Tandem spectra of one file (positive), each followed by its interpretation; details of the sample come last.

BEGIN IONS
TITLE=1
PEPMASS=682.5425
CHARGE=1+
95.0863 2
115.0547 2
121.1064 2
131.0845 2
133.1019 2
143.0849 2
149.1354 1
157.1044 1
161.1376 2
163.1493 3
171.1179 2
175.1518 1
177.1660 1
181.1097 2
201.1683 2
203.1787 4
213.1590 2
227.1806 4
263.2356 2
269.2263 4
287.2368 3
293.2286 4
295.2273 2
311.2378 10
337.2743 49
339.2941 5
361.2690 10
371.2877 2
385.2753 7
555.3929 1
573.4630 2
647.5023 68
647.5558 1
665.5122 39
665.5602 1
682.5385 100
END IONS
[M+NH4]+ of DG 18:2_22:6, C43H68O5 (rule-based lipid annotation). Retention 433 s.
Annotated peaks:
- 682.5385 = precursor
- 665.5122 = C43H69O5+ (NH3 lost)
- 647.5023 = C43H67O4+ (H2O + NH3 lost)
- 385.2753 = C25H37O3+
- 337.2743 = C21H37O3+
- 311.2378 = C22H31O+
- 293.2286 = C22H29+
- 287.2368 = C20H31O+
- 269.2263 = C20H29+
- 227.1806 = C17H23+
- 203.1787 = C15H23+

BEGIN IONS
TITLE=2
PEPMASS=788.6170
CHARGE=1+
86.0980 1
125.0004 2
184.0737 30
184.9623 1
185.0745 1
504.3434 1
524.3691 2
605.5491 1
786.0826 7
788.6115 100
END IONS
phosphatidylcholine; PC 36:1; C44H86NO8P; [M+H]+. Retention 439 s.
Annotated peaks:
- 788.6115 = precursor
- 524.3691 = C26H55NO7P+
- 184.0737 = C5H15NO4P+
- 125.0004 = C2H6O4P+

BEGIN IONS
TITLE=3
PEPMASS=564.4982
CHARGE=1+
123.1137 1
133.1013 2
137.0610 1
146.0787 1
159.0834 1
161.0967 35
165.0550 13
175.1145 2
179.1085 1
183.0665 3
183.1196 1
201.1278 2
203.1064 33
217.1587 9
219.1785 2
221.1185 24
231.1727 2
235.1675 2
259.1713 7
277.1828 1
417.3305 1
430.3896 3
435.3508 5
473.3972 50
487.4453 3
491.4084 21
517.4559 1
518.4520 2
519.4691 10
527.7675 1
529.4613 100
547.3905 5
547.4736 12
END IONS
Likely formula C35H62O4 ([M+NH4]+, ion C35H66NO4+). (p = 0.99). Retention 447 s.
Possible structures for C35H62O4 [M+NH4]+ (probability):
- CCCCCCCCCCCCCCCCCCOC(=O)CC(O)c1cc(C(C)(C)C)c(O)c(C(C)(C)C)c1: 32%
- CCCCCCCCCCCCCCCCCCOC(=O)C(CO)c1cc(C(C)(C)C)c(O)c(C(C)(C)C)c1: 4%
- CCCCCCCCCCCCCCCCCCOC(=O)C(O)Cc1cc(C(C)(C)C)c(O)c(C(C)(C)C)c1: 4%
- CCCCCCCCCCCCCCCCCCOC(=O)CCc1cc(C(C)(C)C)c(OO)c(C(C)(C)C)c1: 4%
- something else: 56%
Annotated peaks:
- 547.4736 = C35H63O4+ (NH3 lost)
- 529.4613 = C35H61O3+ (H2O + NH3 lost)
- 491.4084 = C31H55O4+ (C4H11N lost)
- 435.3508 = C27H47O4+ (C8H19N lost)
- 259.1713 = C17H23O2+
- 221.1185 = C13H17O3+
- 217.1587 = C15H21O+
- 203.1064 = C13H15O2+
- 165.0550 = C9H9O3+
- 161.0967 = C11H13O+

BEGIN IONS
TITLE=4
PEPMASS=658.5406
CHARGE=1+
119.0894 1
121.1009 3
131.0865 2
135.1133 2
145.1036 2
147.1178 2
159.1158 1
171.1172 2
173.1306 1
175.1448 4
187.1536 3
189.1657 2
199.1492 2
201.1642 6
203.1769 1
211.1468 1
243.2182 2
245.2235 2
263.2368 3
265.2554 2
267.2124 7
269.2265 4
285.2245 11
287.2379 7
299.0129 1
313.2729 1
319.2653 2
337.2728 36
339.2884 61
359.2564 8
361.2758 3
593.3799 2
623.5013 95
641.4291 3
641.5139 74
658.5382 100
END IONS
[M+NH4]+ of DG 38:6, C41H68O5 (rule-based lipid annotation). Retention 441 s.
Annotated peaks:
- 658.5382 = precursor
- 641.5139 = C41H69O5+ (NH3 lost)
- 623.5013 = C41H67O4+ (H2O + NH3 lost)
- 339.2884 = C21H39O3+
- 337.2728 = C21H37O3+
- 287.2379 = C20H31O+
- 267.2124 = C20H27+
- 201.1642 = C15H21+

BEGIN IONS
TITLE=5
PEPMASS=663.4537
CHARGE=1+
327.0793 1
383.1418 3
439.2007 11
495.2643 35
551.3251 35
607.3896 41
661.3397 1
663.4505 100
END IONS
[M+H]+ of Tris(2,4-di-tert-butylphenyl)phosphate (C42H63O4P); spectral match. c1(C(C)(C)C)cc(C(C)(C)C)ccc1OP(=O)(Oc1ccc(C(C)(C)C)cc1C(C)(C)C)Oc1ccc(C(C)(C)C)cc1C(C)(C)C. Retention 461 s.
Annotated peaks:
- 663.4505 = precursor
- 607.3896 = C38H56O4P+ (C4H8 lost)
- 495.2643 = C30H40O4P+ (C12H24 lost)
- 383.1418 = C22H24O4P+

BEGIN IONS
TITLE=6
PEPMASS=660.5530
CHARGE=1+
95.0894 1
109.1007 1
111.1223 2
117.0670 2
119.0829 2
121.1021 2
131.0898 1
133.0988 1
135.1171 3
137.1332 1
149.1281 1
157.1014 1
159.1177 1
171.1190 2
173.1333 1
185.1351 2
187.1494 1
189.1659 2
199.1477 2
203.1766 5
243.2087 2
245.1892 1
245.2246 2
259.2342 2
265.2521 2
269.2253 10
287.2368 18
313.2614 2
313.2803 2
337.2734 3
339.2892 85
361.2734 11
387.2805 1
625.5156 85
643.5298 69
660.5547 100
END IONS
Likely formula C41H70O5 ([M+NH4]+, ion C41H74NO5+). (p = 0.98). Retention 461 s.
Annotated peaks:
- 660.5547 = precursor
- 643.5298 = C41H71O5+ (NH3 lost)
- 361.2734 = C23H37O3+
- 339.2892 = C21H39O3+
- 337.2734 = C21H37O3+
- 287.2368 = C20H31O+

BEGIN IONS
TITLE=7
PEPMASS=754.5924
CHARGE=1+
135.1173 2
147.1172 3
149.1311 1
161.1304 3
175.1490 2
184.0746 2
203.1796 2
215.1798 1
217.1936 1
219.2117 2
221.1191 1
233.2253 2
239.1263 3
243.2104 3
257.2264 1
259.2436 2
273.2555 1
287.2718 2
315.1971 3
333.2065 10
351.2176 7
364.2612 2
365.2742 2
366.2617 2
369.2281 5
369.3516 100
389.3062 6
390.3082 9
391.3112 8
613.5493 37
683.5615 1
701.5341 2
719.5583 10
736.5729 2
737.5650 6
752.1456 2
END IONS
Likely formula C47H76O6 ([M+NH4]+, ion C47H80NO6+). (p = 0.94). Retention 428 s.
Possible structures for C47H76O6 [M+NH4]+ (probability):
- CCCCCC(C=CC1C2CC(OO2)C1CC=CCCCC(=O)OC1CCC2(C)C(=CCC3C2CCC2(C)C(C(C)CCCC(C)C)CCC32)C1)OO: 9%
- CCCCCC(O)C=CC1C(=O)CC(O)C1CC(=O)CCCCC(=O)OC1CCC2(C)C(=CCC3C2CCC2(C)C(C(C)CCCC(C)C)CCC32)C1 (in silico): 8%
- CCCCCC=CCC(C=CC1C2CC(OO2)C1CCCC(=O)OC1CCC2(C)C(=CCC3C2CCC2(C)C(C(C)CCCC(C)C)CCC32)C1)OO: 6%
- CCCCCC=CC=CC1CC(C(CC=CCCCC(=O)OC2CCC3(C)C(=CCC4C3CCC3(C)C(C(C)CCCC(C)C)CCC43)C2)OO)OO1: 4%
- something else: 73%
Annotated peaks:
- 719.5583 = C47H75O5+ (H2O + NH3 lost)
- 389.3062 = C25H41O3+
- 369.3516 = C27H45+
- 369.2281 = C20H33O6+
- 351.2176 = C20H31O5+
- 333.2065 = C20H29O4+

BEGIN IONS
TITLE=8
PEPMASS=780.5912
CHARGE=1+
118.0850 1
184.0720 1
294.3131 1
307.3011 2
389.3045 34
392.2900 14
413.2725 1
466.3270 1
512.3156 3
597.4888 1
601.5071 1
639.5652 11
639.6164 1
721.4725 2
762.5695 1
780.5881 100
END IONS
Composition C45H83NO7P+; not identified further. (p = 1.00). Retention 462 s.
Annotated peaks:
- 780.5881 = precursor
- 512.3156 = C27H47NO6P+
- 389.3045 = C25H41O3+
- 307.3011 = C21H39O+

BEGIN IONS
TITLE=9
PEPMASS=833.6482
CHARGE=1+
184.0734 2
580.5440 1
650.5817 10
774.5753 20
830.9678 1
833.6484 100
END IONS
[M+Na]+ of SM 42:3;O2, C47H91N2O6P. (p = 0.93). Retention 445 s.
Annotated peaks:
- 833.6484 = precursor
- 774.5753 = C44H82NNaO6P+ (C3H9N lost)

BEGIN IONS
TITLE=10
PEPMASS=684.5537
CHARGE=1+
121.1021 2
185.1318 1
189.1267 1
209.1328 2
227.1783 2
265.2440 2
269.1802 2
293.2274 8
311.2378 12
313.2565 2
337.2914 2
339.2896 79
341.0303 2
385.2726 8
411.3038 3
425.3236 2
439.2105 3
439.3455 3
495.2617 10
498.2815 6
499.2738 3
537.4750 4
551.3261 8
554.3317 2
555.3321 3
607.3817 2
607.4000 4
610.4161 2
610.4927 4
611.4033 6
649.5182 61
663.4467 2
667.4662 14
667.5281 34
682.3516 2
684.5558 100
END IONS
DG 18:1_22:6, C43H70O5, [M+NH4]+; diacylglycerol by its class-specific fragments. Retention 457 s.
Annotated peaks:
- 684.5558 = precursor
- 667.5281 = C43H71O5+ (NH3 lost)
- 649.5182 = C43H69O4+ (H2O + NH3 lost)
- 385.2726 = C25H37O3+
- 339.2896 = C21H39O3+
- 311.2378 = C22H31O+
- 293.2274 = C22H29+

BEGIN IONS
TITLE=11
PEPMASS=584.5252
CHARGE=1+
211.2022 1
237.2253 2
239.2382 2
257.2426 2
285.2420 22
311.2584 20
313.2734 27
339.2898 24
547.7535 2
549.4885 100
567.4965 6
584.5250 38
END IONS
diacylglycerol; DG 32:1; C35H66O5; [M+NH4]+. Retention 448 s.
Annotated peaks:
- 584.5250 = precursor
- 567.4965 = C35H67O5+ (NH3 lost)
- 549.4885 = C35H65O4+ (H2O + NH3 lost)
- 339.2898 = C21H39O3+
- 313.2734 = C19H37O3+
- 311.2584 = C19H35O3+
- 285.2420 = C17H33O3+

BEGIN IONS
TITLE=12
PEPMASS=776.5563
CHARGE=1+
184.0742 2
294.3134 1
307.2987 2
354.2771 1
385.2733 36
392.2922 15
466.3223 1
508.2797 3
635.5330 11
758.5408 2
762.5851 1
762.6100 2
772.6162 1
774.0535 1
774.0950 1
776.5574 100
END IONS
Composition C45H79NO7P+; not identified further. (p = 1.00). Retention 431 s.
Annotated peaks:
- 776.5574 = precursor
- 392.2922 = C20H43NO4P+
- 307.2987 = C21H39O+
- 184.0742 = C5H15NO4P+

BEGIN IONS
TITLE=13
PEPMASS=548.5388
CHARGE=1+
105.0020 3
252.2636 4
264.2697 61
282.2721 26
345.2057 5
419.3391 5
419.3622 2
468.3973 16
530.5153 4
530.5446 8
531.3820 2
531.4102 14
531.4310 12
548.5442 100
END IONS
[M+H-H2O]+ of Cer 18:1;O2/18:0, C36H71NO3 (rule-based lipid annotation). Double-bond positions are not determined. Retention 448 s.
Annotated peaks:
- 548.5442 = precursor
- 264.2697 = C18H34N+

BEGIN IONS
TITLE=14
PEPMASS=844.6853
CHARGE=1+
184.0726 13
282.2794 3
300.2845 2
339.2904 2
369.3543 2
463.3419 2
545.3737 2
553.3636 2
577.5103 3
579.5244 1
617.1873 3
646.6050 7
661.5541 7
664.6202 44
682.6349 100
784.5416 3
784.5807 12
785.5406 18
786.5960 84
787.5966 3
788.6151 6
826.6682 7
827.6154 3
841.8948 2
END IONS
Likely formula C48H93NO10 ([M+H]+, ion C48H94NO10+). (p = 0.96). Retention 455 s.
Annotated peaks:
- 682.6349 = C42H84NO5+ (C6H10O5 lost)
- 664.6202 = C46H80O2+•
- 184.0726 = C9H12O4+•

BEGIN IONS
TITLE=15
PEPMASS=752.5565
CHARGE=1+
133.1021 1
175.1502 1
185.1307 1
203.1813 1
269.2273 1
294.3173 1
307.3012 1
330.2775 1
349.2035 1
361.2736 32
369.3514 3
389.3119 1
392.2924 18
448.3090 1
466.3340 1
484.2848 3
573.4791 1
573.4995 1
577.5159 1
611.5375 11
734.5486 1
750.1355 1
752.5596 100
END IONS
[M+H]+ of PE O-38:5, C43H78NO7P. (p = 0.98). Retention 442 s.
Annotated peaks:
- 752.5596 = precursor
- 734.5486 = C43H77NO6P+ (H2O lost)
- 611.5375 = C41H71O3+ (C2H8NO4P lost)
- 484.2848 = C25H43NO6P+
- 392.2924 = C20H43NO4P+
- 369.3514 = C27H45+
- 361.2736 = C23H37O3+
- 294.3173 = C20H40N+

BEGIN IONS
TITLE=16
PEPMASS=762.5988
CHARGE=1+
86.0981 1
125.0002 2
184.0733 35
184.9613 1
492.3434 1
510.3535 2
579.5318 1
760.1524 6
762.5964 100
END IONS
PC 34:0, C42H84NO8P, [M+H]+; phosphatidylcholine by its class-specific fragments. Retention 431 s.
Annotated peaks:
- 762.5964 = precursor
- 184.0733 = C5H15NO4P+
- 125.0002 = C2H6O4P+

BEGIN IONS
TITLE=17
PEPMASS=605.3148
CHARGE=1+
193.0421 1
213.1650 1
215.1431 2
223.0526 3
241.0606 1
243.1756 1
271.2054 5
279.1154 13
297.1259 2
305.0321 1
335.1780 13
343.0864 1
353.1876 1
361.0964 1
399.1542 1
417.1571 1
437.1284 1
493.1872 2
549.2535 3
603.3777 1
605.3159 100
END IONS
Formula C33H50O6P2, ion [M+H]+. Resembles Bis (2,4-di-tert-butylphenyl) pentaerythritol diphosphite (CC(C)(C)c1ccc(OP2OCC3(CO2)COP(Oc2ccc(C(C)(C)C)cc2C(C)(C)C)OC3)c(C(C)(C)C)c1) but not peak for peak; possibly an isomer. Retention 448 s.
Annotated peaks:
- 605.3159 = precursor
- 335.1780 = C19H28O3P+
- 279.1154 = C15H20O3P+
- 271.2054 = C19H27O+
- 243.1756 = C17H23O+
- 223.0526 = C11H12O3P+
- 215.1431 = C15H19O+
- 213.1650 = C16H21+

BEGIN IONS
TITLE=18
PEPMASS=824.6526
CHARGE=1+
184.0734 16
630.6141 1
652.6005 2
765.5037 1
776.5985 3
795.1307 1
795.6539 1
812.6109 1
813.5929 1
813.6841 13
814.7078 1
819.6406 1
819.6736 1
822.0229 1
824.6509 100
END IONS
Level 3: PC O-40:4 | C48H90NO7P | [M+H]+. Retention 463 s.
Annotated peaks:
- 824.6509 = precursor
- 776.5985 = C46H83NO6P+ (C2H8O lost)
- 184.0734 = C5H15NO4P+

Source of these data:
Organism: Rattus norvegicus
Sample: feeding state: Fed; treatment: caloric restriction 40%; genotype: low capacity runner; material: plasma; method: reversed phase LC-QTOF; time: 52 weeks of diet
Project: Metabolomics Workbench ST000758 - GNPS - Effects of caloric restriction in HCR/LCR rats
